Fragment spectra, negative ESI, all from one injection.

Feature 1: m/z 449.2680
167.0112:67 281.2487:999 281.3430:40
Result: Ion C22H42O7P-, likely [M-H]- of C22H43O7P; structure open. Likely class: Glycerophospholipids. (p = 0.99). RT = 530 s Collision energy 30.
Assigned peaks: 281.2487 = C18H33O2- (C4H9O5P lost) | 167.0112 = C4H8O5P-
Ranked candidates for C22H43O7P [M-H]-: 0.47 CCCCCCCCC=CCCCCCCCC(=O)OCC(O)COP(=O)(O)OC | 0.17 CCCCCCCCC=CCCCCCCCC(=O)OC(CO)COP(=O)(O)OC | 0.04 (2-methoxy-3-phosphonooxypropyl) (Z)-octadec-9-enoate, CCCCCCCCC=CCCCCCCCC(=O)OCC(COP(=O)(O)O)OC | 0.32 something else

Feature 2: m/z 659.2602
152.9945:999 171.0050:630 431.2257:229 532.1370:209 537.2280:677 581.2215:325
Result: Formula only (level 4): C29H37FN8O9, [M-H]-. RT = 500 s Collision energy 30.

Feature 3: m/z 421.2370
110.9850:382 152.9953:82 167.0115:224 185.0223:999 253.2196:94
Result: Ion C20H38O7P-, likely [M-H]- of C20H39O7P; structure open. Likely class: Glycerophospholipids. (p = 0.91). RT = 503 s Collision energy 30.
Assigned peaks: 185.0223 = C4H10O6P- | 167.0115 = C4H8O5P- | 152.9953 = C3H6O5P- | 110.9850 = CH4O4P-
Ranked candidates for C20H39O7P [M-H]-: 0.17 CCCCCCC=CCCCCCCCC(=O)OCC(O)COP(=O)(O)OC (in silico) | 0.83 something else

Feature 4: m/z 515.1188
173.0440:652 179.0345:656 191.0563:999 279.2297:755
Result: [M-H]- of C25H24O12: Isochlorogenic acid A, O=C(C=Cc1ccc(O)c(O)c1)OC1CC(O)(C(=O)O)CC(OC(=O)C=Cc2ccc(O)c(O)c2)C1O, or an isomer much like it. (p = 0.94). RT = 513 s Collision energy 30.
Assigned peaks: 191.0563 = C7H11O6- | 179.0345 = C9H7O4-
Ranked candidates for C25H24O12 [M-H]-: 0.16 Isochlorogenic acid A, O=C(C=Cc1ccc(O)c(O)c1)OC1CC(O)(C(=O)O)CC(OC(=O)C=Cc2ccc(O)c(O)c2)C1O | 0.16 Cynarin, O=C(C=Cc1ccc(O)c(O)c1)OC1CC(OC(=O)C=Cc2ccc(O)c(O)c2)(C(=O)O)CC(O)C1O | 0.13 3,4-di-O-caffeoylquinic acid, O=C(C=Cc1ccc(O)c(O)c1)OC1CC(O)(C(=O)O)CC(O)C1OC(=O)C=Cc1ccc(O)c(O)c1 | 0.06 O=C(C=Cc1ccc(O)c(O)c1)OC1CC(OC(=O)C=Cc2ccc(O)c(O)c2)C(O)C(O)(C(=O)O)C1 | 0.05 1,4-Dicaffeoylquinic acid, O=C(C=Cc1ccc(O)c(O)c1)OC1C(O)CC(OC(=O)C=Cc2ccc(O)c(O)c2)(C(=O)O)CC1O | 0.44 something else

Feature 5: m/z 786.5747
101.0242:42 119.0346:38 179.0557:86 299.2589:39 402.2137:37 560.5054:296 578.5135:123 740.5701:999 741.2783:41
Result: The ion is C43H80NO11-. Likely class: Sphingolipids. (p = 1.00). RT = 521 s Collision energy 30.
Assigned peaks: 740.5701 = C42H78NO9- (CH2O2 lost) | 578.5135 = C36H68NO4- | 560.5054 = C36H66NO3- | 179.0557 = C6H11O6- | 101.0242 = C4H5O3-

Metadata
Source: Ipomoea batatas
Mass spectrometer: Shimadzu LCMS-9030
Preparation in this study: Leaves ground in liquid nitrogen, extracted with 80% ice-cold methanol, sonicated, centrifuged, filtered (0.22 µm). Reversed-phase C18 UHPLC, Shimadzu LCMS-9030 qTOF, negative mode.
Sample: method: reversed-phase C18, negative mode, Shimadzu LCMS-9030 qTOF; extract: 80% methanol; strain: Jane; material: leaves
Data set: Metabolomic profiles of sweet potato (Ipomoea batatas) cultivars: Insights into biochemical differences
